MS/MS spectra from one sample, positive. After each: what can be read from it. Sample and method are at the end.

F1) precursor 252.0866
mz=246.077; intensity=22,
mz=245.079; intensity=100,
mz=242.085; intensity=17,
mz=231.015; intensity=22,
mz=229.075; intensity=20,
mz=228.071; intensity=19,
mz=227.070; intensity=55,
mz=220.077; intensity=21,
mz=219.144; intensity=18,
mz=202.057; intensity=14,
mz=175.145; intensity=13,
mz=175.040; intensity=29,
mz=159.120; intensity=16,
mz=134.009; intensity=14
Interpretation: No confident match or formula. Eluted at 355 s.

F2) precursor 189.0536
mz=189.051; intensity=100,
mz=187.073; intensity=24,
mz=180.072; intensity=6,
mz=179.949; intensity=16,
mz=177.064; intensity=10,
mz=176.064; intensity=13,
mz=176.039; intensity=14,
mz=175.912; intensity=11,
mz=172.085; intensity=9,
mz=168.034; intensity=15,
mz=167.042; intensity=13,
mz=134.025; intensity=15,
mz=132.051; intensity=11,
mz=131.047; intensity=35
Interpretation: No confident match or formula. Eluted at 377 s.

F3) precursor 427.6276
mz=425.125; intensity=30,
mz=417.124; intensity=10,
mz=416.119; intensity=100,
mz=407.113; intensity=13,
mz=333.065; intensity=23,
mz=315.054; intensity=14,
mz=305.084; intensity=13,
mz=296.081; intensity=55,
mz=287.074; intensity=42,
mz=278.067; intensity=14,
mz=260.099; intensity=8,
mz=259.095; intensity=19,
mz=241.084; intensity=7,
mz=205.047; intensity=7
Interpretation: No confident match or formula. Eluted at 366 s.

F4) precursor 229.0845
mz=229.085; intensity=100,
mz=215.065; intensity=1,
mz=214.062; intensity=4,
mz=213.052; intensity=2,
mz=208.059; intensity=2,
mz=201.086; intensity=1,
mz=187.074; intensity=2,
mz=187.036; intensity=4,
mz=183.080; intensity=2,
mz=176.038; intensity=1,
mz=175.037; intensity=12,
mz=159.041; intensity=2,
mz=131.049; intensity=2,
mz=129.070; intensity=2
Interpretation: Main product ions: 187.036 C11H7O3+, 175.037 C10H7O3+, 131.049 C9H7O+. Ion formula C14H13O3+; adduct and structure open. Likely class: Coumarins and derivatives. (p = 1.00). Eluted at 420 s.
Chance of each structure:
- angenomalin, C=C(C)C1Cc2c(ccc3ccc(=O)oc23)O1 as [M+H]+ 17%
- Marmesin, CC(C)(O)C1Cc2cc3ccc(=O)oc3cc2O1 as [M+H-H2O]+ 8%
- 2-prop-1-en-2-yl-2,3-dihydrofuro[2,3-g]chromen-6-one, C=C(C)C1Cc2cc3oc(=O)ccc3cc2O1 as [M+H]+ 6%
- other 69%

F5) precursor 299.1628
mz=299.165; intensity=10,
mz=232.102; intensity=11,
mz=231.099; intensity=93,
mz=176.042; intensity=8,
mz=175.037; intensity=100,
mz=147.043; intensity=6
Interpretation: Fragment formulas: 231.099 C14H15O3+, 175.037 C10H7O3+, 147.043 C9H7O2+. Likely formula C19H22O3 ([M+H]+, ion C19H23O3+). Likely class: Coumarins and derivatives. (p = 0.97). Eluted at 486 s.
Chance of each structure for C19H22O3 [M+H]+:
- 8-(3',3'-dimethylallyl)-7-(3',3'-dimethylallyloxy)coumarin, CC(C)=CCOc1ccc2ccc(=O)oc2c1CC=C(C)C 31%
- 7-(3-methylbut-2-enoxy)-6-(3-methylbut-2-enyl)chromen-2-one, CC(C)=CCOc1cc2oc(=O)ccc2cc1CC=C(C)C 4%
- other 65%

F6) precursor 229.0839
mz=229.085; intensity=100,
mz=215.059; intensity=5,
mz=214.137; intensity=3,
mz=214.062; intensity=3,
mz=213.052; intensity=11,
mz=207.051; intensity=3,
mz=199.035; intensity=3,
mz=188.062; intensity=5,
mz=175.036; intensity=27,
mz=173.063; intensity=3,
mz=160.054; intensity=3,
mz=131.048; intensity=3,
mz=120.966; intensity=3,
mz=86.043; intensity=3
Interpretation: Fragment formulas: 213.052 C13H9O3+, 175.036 C10H7O3+, 131.048 C9H7O+. Ion formula C14H13O3+; adduct and structure open. Likely class: Coumarins and derivatives. (p = 1.00). Eluted at 537 s.
Chance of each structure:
- Marmesin, CC(C)(O)C1Cc2cc3ccc(=O)oc3cc2O1 as [M+H-H2O]+ 30%
- 8-(2,3-dihydroxy-3-methylbutyl)-7-hydroxychromen-2-one, CC(C)(O)C(O)Cc1c(O)ccc2ccc(=O)oc12 as [M+H-2H2O]+ 7%
- Aegelinol, CC1(C)Oc2cc3oc(=O)ccc3cc2CC1O as [M+H-H2O]+ 6%
- angenomalin, C=C(C)C1Cc2c(ccc3ccc(=O)oc23)O1 as [M+H]+ 5%
- other 52%

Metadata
Sample origin: Citrus sinensis
Instrument: maXis 4G
Preparation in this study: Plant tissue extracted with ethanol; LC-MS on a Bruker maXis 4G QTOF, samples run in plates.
Material: Leaf
Hlb disease rating: 3.5
Strain: Temple
Genotype: rootstock: Cleopatra Mandarin
Study: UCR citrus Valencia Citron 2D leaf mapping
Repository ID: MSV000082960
